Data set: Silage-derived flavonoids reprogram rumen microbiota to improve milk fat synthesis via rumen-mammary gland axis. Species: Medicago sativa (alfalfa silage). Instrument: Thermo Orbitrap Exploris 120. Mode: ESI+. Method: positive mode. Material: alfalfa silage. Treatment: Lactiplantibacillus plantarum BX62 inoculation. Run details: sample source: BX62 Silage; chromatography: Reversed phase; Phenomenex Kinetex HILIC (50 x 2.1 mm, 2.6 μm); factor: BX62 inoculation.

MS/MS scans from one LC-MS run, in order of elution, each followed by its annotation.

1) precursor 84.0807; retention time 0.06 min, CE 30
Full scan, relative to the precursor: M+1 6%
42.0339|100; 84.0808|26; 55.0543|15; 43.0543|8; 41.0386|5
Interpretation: Main product ions: 55.0543 C4H7+, 42.0339 C2H4N+. The ion is C5H10N+.

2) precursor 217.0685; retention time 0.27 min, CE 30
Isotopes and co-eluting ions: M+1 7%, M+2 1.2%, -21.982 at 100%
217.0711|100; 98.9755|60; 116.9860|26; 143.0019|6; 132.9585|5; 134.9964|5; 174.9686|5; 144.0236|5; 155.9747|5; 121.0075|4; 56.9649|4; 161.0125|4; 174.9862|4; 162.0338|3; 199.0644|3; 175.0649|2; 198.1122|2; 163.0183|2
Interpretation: No annotation.

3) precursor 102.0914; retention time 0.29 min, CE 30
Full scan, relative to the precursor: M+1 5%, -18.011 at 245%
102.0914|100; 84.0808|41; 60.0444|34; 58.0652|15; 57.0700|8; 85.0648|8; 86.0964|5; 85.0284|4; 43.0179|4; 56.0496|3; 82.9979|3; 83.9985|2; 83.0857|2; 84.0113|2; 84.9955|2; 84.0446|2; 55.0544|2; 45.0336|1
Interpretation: Peaks explained: 84.0808 C5H10N+, 60.0444 C2H6NO+. The ion is C5H12NO+.

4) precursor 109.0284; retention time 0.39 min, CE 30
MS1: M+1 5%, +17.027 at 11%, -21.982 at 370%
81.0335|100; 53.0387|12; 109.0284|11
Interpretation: The ion is C6H5O2+. Possibly formed in the source.

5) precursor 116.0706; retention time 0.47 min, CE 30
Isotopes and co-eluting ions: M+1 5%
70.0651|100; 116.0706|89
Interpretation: The ion is C5H10NO2+. Possibly formed in the source.
